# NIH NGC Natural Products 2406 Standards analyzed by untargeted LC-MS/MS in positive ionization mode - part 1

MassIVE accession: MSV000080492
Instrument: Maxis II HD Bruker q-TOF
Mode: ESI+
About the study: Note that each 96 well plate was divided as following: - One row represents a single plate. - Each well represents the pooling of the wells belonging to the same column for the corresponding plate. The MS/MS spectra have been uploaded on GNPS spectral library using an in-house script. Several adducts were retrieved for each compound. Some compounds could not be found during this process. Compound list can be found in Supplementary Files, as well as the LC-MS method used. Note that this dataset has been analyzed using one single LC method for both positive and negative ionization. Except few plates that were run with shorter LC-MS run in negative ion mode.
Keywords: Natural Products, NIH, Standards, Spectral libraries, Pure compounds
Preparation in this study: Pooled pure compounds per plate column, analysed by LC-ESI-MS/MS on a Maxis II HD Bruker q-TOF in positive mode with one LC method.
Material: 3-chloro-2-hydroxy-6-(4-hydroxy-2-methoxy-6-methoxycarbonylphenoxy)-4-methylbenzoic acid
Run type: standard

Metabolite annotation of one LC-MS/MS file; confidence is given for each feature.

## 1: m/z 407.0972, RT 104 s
99.0419 4
147.0768 4
162.9730 4
207.0077 4
213.0542 11 C13H9O3+
214.0574 4
221.0663 7 C8H13O7+
229.0505 7 C13H9O4+
239.0431 7
241.0501 34 C14H9O4+
242.0563 5
244.0462 4
245.0433 4
248.0297 8
255.0652 4
257.0035 4
257.0466 100 C14H9O5+
258.0442 21
268.0253 4
269.0424 6 C15H9O5+
281.0466 12 C16H9O5+
283.0254 11
283.0594 21 C16H11O5+
286.9990 4
287.0573 73 C15H11O6+
288.0595 10
295.0598 5 C17H11O5+
299.0586 3
311.0582 29 C17H11O6+
323.0546 21 C18H11O6+
324.0543 6
335.0565 10 C19H11O6+
341.0666 5 C18H13O7+
353.0635 17 C19H13O7+
371.0797 12 C19H15O8+
389.0987 5
Interpretation: C19H19O10+; most likely C19H18O10 as [M+H]+. No structure assigned.

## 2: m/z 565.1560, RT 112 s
121.0293 14 C7H5O2+
195.0301 16 C9H7O5+
219.0320 9
295.0606 39 C17H11O5+
296.0650 20
297.0737 9 C17H13O5+
307.0610 31 C18H11O5+
309.0756 15 C18H13O5+
321.0772 19 C19H13O5+
325.0718 61 C18H13O6+
333.0777 11 C13H17O10+
335.0928 10 C20H15O5+
337.0721 52 C19H13O6+
349.0706 28
351.0885 26
355.0787 23 C19H15O7+
361.0714 22
363.0847 23
379.0810 51
391.0822 48
392.0859 16
409.0941 100 C15H21O13+
410.0950 14
427.1045 72
428.1055 10
445.1078 12 C22H21O10+
457.1039 18
463.1024 11 C25H19O9+
475.1145 21
481.1160 34 C25H21O10+
493.1161 19 C26H21O10+
499.1271 24 C25H23O11+
511.1237 60 C26H23O11+
529.1367 46 C26H25O12+
530.1407 10
547.1434 34 C26H27O13+
Interpretation: [M+H]+ of C26H28O14: Isoschaftoside, O=c1cc(-c2ccc(O)cc2)oc2c(C3OC(CO)C(O)C(O)C3O)c(O)c(C3OCC(O)C(O)C3O)c(O)c12, or an isomer much like it. Likely class: Flavonoids.
Possible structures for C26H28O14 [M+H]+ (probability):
- Isoschaftoside, O=c1cc(-c2ccc(O)cc2)oc2c(C3OC(CO)C(O)C(O)C3O)c(O)c(C3OCC(O)C(O)C3O)c(O)c12, p=30%
- Schaftoside, O=c1cc(-c2ccc(O)cc2)oc2c(C3OCC(O)C(O)C3O)c(O)c(C3OC(CO)C(O)C(O)C3O)c(O)c12, p=27%
- Apigenin 6-C-glucoside 8-C-arabinoside, O=c1cc(-c2ccc(O)cc2)oc2c(C3OC(CO)C(O)C3O)c(O)c(C3OC(CO)C(O)C(O)C3O)c(O)c12, p=4%
- O=c1c(C2OCC(O)C(O)C2O)c(-c2ccc(O)cc2)oc2cc(O)c(C3OC(CO)C(O)C(O)C3O)c(O)c12, p=3%
- something else, p=36%

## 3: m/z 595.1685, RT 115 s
107.0651 17
153.0263 16
191.0073 19
294.0641 24
295.0625 72
307.0609 53 C18H11O5+
308.0658 24
325.0706 100 C18H13O6+
326.0768 33
333.0954 18 C17H17O7+
336.1045 27
337.0712 78 C19H13O6+
349.0702 41
351.0863 20 C20H15O6+
355.0789 57 C19H15O7+
365.0989 20 C21H17O6+
367.0844 26
379.0801 55
380.0861 17
391.0819 29
409.0939 45 C15H21O13+
421.0935 38 C16H21O13+
422.0953 16
427.1002 16 C22H19O9+
439.1010 50
457.1002 84 C19H21O13+
458.1164 30
475.1235 67 C23H23O11+
481.1213 45 C18H25O15+
499.1230 22 C25H23O11+
511.1355 34
523.1288 39 C27H23O11+
529.1442 20
541.1387 23 C27H25O12+
559.1377 37
577.1544 19 C27H29O14+
Interpretation: The ion is C27H31O15+.

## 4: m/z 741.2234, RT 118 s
81.0343 19 C5H5O+
85.0319 26
124.8644 11
219.0296 23 C11H7O5+
307.0579 22
309.0815 20 C11H17O10+
325.0716 100 C18H13O6+
326.0703 12
337.0697 39 C19H13O6+
349.0792 14 C13H17O11+
351.0760 22 C9H19O14+
355.0782 54
361.0710 18 C21H13O6+
379.0749 55
391.0824 41 C22H15O7+
404.0708 18
405.0845 14
409.0862 37 C11H21O16+
410.0950 30
415.1010 20 C21H19O9+
421.0890 22
439.0966 20 C12H23O17+
457.1125 67 C23H21O10+
475.1251 49
476.1242 23
481.1133 22 C18H25O15+
523.0970 12 C19H23O17+
534.6498 12
559.1510 28
559.5865 12
577.1537 83 C27H29O14+
578.1616 28
603.1572 53 C25H31O17+
621.1772 24 C29H33O15+
705.1927 16
723.2028 40
Interpretation: C33H41O19+; most likely C33H40O19 as [M+H]+. No structure assigned.
Possible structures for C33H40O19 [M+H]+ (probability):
- CC1OC(OC2C(c3c(O)c(C4OC(CO)C(O)C(O)C4O)c4oc(-c5ccc(O)cc5)cc(=O)c4c3O)OC(CO)C(O)C2O)C(O)C(O)C1O, p=10%
- something else, p=90%

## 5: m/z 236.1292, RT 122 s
82.0637 11 C5H8N+
91.0544 24 C7H7+
92.0541 4
98.9763 4
105.0708 4 C8H9+
109.1018 5 C8H13+
119.0495 35 C8H7O+
138.9445 5
147.0448 100 C9H7O2+
149.0260 5
193.0974 3
Interpretation: C13H18NO3+; most likely C13H17NO3 as [M+H]+. No structure assigned.
Possible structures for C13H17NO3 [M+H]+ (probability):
- CC(C)(CO)NC(=O)C=Cc1ccc(O)cc1, p=14%
- CC(C)(N)COC(=O)C=Cc1ccc(O)cc1 (in silico), p=11%
- N-(4-hydroxybutyl)-3-(4-hydroxyphenyl)prop-2-enamide, O=C(C=Cc1ccc(O)cc1)NCCCCO, p=7%
- something else, p=68%

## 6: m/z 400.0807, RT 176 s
107.0762 5
131.0865 5 C10H11+
184.0486 5
219.0691 3
232.0335 4
236.0209 5 C10H6NO6+
237.0248 8
240.0275 4
243.0755 7 C12H16ClO3+
262.0000 9
263.0121 27 C13H8ClO4+
264.0141 23 C11H6NO7+
266.0139 4
268.1947 4
271.0616 5 C15H11O5+
277.0282 10 C14H10ClO4+
278.0295 6 C12H8NO7+
280.0248 4 C9H11ClNO7+
285.0799 5
286.0869 5 C13H17ClNO4+
291.0078 27 C14H8ClO5+
292.0130 29
293.0080 4 C10H10ClO8+
294.0129 4
306.0313 100
307.0396 57 C15H12ClO5+
308.0251 6
317.9917 8
321.0108 4
321.0549 35 C16H14ClO5+
333.0155 68 C16H10ClO6+
333.0629 4
334.0177 11
348.0652 4
365.0450 12 C17H14ClO7+
366.0417 4
Interpretation: The ion is C17H19ClNO8+.

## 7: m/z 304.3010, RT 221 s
91.0317 2
91.0543 63 C7H7+
212.2383 37 C14H30N+
213.2346 3
304.3010 100 precursor
Interpretation: [M]+ of C21H38N: Benzododecinium, CCCCCCCCCCCC[N+](C)(C)Cc1ccccc1, or an isomer much like it. Likely class: Benzene and substituted derivatives.
Possible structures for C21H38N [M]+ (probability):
- Benzododecinium, CCCCCCCCCCCC[N+](C)(C)Cc1ccccc1, p=96%
- something else, p=4%

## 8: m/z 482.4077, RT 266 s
88.0810 6
89.0608 20
89.1190 3
133.0659 7 C9H9O+
133.0859 35
179.1307 6
195.1250 4
226.0150 5
283.1768 100 C12H27O7+
284.1934 6
362.9460 5
366.1318 4
482.4064 10 precursor
Interpretation: C25H56NO7+; most likely C25H52O7 as [M+NH4]+. No structure assigned.
Possible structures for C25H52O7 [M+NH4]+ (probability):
- CCCCCCCCCCCCCOCCOCCOCCOCCOCCOCCO, p=25%
- CCCCCCCCCCCC(C)OCCOCCOCCOCCOCCOCCO (in silico), p=5%
- something else, p=70%
